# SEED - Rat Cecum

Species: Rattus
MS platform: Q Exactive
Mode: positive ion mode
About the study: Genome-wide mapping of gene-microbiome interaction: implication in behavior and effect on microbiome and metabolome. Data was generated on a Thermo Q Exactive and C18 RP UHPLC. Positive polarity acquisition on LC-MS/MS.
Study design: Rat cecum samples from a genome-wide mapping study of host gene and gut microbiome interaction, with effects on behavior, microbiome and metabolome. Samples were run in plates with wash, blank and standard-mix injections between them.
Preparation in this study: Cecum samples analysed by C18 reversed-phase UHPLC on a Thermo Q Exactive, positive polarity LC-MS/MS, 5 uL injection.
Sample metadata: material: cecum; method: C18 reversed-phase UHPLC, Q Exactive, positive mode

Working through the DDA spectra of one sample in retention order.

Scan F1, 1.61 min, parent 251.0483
> 88.0393 53.9 (C3H6NO2+)
> 95.9853 6.4
> 120.0443 46.3 (C7H6NO+)
> 147.0551 100.0 (C8H7N2O+)
> 177.0481 6.3 (C9H9N2S+)
> 232.9277 8.7
> 251.0484 28.5 (C11H11N2O3S+ (precursor))
-> Ion C11H11N2O3S+, likely [M+H]+ of C11H10N2O3S; structure open. Estimated probability 0.95.
Structure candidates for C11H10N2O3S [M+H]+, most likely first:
O=C(O)C1CSC2(N1)C(=O)Nc1ccccc12: 26%
O=C(O)C1CSC2Nc3ccccc3C(=O)N21 (in silico): 9%
something else: 65%

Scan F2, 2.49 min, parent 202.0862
> 143.0731 3.2
> 144.0432 2.8
> 160.0757 100.0 (C10H10NO+)
> 161.0795 3.8
> 170.0600 10.5 (C11H8NO+)
> 176.0419 2.0
> 202.0860 13.3 (C12H12NO2+ (precursor))
-> Ion formula C12H12NO2+; adduct and structure open. Likely class: Indoles and derivatives. Estimated probability 1.00.

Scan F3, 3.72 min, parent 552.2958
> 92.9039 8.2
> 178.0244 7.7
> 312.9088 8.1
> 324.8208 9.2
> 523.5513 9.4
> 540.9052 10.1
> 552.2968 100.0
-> Not annotated.

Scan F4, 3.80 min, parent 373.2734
> 81.0701 10.9 (C6H9+)
> 107.0852 7.1 (C8H11+)
> 135.1169 6.5 (C10H15+)
> 145.1013 6.2 (C11H13+)
> 147.1173 8.3 (C11H15+)
> 157.1012 8.8 (C12H13+)
> 159.1169 7.0 (C12H15+)
> 161.1332 6.9 (C12H17+)
> 199.1481 7.3 (C15H19+)
> 213.1649 10.4
> 225.0032 6.2
> 228.9157 6.1
> 247.1694 7.0 (C16H23O2+)
> 256.8834 6.3
> 355.1175 8.7
> 355.2616 100.0 (C24H35O2+)
> 356.2691 6.6
> 373.2748 33.5 (C24H37O3+ (precursor))
-> Ion formula C24H37O3+; adduct and structure open. Estimated probability 0.99.

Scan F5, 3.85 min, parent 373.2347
> 55.9848 0.5
> 184.1976 0.7
> 243.8707 0.7
> 355.2249 11.5 (C21H32NaO3+)
> 355.2638 1.1
> 373.2347 100.0 (C21H34NaO4+ (precursor))
-> Ion formula C21H34NaO4+; adduct and structure open. Estimated probability 0.97.
Structure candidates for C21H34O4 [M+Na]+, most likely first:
CCCCCC(C)(O)C=CC1CCC(=O)C1CC=CCCCC(=O)O: 22%
CCCCCC(C)(O)C=CC1C(O)=CC(O)C1CC=CCCCC=O: 6%
something else: 72%

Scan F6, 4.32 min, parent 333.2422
> 81.0703 10.2 (C6H9+)
> 93.0699 8.7 (C7H9+)
> 95.0859 9.8 (C7H11+)
> 105.0700 5.0 (C8H9+)
> 107.0856 5.6 (C8H11+)
> 121.1013 4.5 (C9H13+)
> 135.1172 12.5 (C10H15+)
> 145.1014 4.7 (C11H13+)
> 147.1173 10.6 (C11H15+)
> 149.1322 20.5 (C11H17+)
> 159.1176 5.8 (C12H15+)
> 161.1330 4.2 (C12H17+)
> 197.1330 4.2
> 255.2107 5.7
> 279.2109 4.5 (C21H27+)
> 297.2208 11.5 (C21H29O+)
> 315.2325 13.5 (C21H31O2+)
> 333.2417 100.0 (C21H33O3+ (precursor))
-> Level 3: related to the [M+H-H2O]+ ion of ChenoDeoxyCholic acid, CC(CCC(=O)O)C1CCC2C3C(O)CC4CC(O)CCC4(C)C3CCC12C, with -C3H6 (-42.0470 Da). Ion formula C21H33O3+. The formula is firmer than the structure.

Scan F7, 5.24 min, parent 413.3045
> 81.0699 20.7 (C6H9+)
> 95.0854 22.4 (C7H11+)
> 105.0699 13.5 (C8H9+)
> 109.1009 14.8 (C8H13+)
> 113.0958 13.7
> 145.1010 26.9 (C11H13+)
> 157.1011 27.0 (C12H13+)
> 159.1167 24.9 (C12H15+)
> 161.1325 14.8 (C12H17+)
> 183.1173 13.4 (C14H15+)
> 197.1321 19.2 (C15H17+)
> 199.1479 14.4 (C15H19+)
> 211.1481 23.0 (C16H19+)
> 213.1631 16.8 (C16H21+)
> 225.1635 12.8 (C17H21+)
> 241.1947 13.0
> 395.2942 40.9 (C27H39O2+)
> 413.3059 100.0 (C27H41O3+ (precursor))
-> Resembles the [M+H-H2O]+ spectrum of 9-acetyl-17-hydroxy-10,14-dimethyl-20-oxahexacyclo[11.9.0.0<2,10>.0<4,9>.0<14, 19>.0<19,21>]docosane (CC(=O)C12CCCCC1CC1C3CC4OC45CC(O)CCC5(C)C3CCC12C, m/z 369.2788); the precursor differs by +C2H4O. Ion formula C27H41O3+. The scaffold is a hypothesis.

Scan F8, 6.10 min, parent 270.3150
> 57.0705 1.6 (C4H9+)
> 86.0788 1.8
> 113.1499 2.1
> 158.1901 10.4 (C10H24N+)
> 194.8009 2.2
> 222.7617 2.0
> 270.3151 100.0 (C18H40N+ (precursor))
-> Ion formula C18H40N+; adduct and structure open. Estimated probability 0.98.

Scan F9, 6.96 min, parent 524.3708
> 86.0964 10.6 (C5H12N+)
> 104.1069 93.0 (C5H14NO+)
> 184.0732 100.0 (C5H15NO4P+)
> 524.3721 6.6 (C26H55NO7P+ (precursor))
-> Ion formula C26H55NO7P+; adduct and structure open. Likely class: Glycerophospholipids. Estimated probability 1.00.
